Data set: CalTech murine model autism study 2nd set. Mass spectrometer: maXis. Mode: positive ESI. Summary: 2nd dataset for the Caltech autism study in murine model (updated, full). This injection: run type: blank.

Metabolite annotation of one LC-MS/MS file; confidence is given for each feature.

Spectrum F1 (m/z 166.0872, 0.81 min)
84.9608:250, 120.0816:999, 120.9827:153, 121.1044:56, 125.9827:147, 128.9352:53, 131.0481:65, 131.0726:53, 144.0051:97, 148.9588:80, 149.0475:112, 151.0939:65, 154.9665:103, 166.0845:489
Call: Likely formula C9H11NO2 ([M+H]+, ion C9H12NO2+).
Ranked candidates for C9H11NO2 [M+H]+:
- Phenylalanine, NC(Cc1ccccc1)C(=O)O (0.37)
- 2,3,5,6-tetrahydro-1H-indole-2-carboxylic acid, O=C(O)C1CC2=CCCC=C2N1 (0.04)
- other (0.59)
Annotated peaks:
- 120.0816 = C8H10N+ (CH2O2 lost)

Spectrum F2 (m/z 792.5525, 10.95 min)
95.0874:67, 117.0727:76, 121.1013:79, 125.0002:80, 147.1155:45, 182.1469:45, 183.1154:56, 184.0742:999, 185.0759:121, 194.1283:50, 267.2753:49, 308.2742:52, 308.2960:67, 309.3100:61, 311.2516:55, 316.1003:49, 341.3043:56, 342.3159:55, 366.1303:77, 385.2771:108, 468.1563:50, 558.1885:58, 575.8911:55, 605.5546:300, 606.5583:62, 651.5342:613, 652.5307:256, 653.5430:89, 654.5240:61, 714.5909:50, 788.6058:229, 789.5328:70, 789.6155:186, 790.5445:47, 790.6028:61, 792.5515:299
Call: The ion is C45H79NO8P+.
Annotated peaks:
- 654.5240 = C38H73NO5P+
- 342.3159 = C24H40N+
- 341.3043 = C21H41O3+
- 308.2960 = C20H38NO+
- 184.0742 = C5H15NO4P+
- 183.1154 = C7H20O3P+
- 125.0002 = C2H6O4P+
- 121.1013 = C9H13+

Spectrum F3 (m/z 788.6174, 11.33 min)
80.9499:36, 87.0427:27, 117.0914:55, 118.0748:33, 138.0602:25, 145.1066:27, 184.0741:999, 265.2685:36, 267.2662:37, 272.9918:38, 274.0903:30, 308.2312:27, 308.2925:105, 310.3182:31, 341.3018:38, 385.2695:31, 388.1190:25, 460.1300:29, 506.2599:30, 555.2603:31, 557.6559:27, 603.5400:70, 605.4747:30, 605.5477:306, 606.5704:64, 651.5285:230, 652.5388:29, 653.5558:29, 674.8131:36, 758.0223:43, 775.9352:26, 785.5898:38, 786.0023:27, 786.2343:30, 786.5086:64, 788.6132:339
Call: Lipid: PC 36:1 (C44H86NO8P, [M+H]+).
Annotated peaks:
- 788.6132 = C44H87NO8P+ (precursor)
- 651.5285 = C36H76O7P+
- 184.0741 = C5H15NO4P+
- 117.0914 = C6H13O2+

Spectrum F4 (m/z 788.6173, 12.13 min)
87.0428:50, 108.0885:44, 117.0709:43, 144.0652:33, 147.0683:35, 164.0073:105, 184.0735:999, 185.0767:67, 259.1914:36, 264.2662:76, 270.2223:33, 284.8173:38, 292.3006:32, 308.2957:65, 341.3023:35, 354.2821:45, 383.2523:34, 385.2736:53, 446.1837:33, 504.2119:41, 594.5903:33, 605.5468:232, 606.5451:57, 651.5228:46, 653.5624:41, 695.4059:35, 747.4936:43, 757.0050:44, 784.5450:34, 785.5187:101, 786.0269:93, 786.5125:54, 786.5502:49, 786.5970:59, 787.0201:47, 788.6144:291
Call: [M+H]+ of PC 36:1, C44H86NO8P (rule-based lipid annotation). Sum composition; the individual chains are not resolved.
Annotated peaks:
- 788.6144 = C44H87NO8P+ (precursor)
- 653.5624 = C40H78O4P+
- 606.5451 = C38H72NO4+
- 354.2821 = C24H36NO+
- 308.2957 = C20H38NO+
- 184.0735 = C5H15NO4P+
- 117.0709 = C9H9+
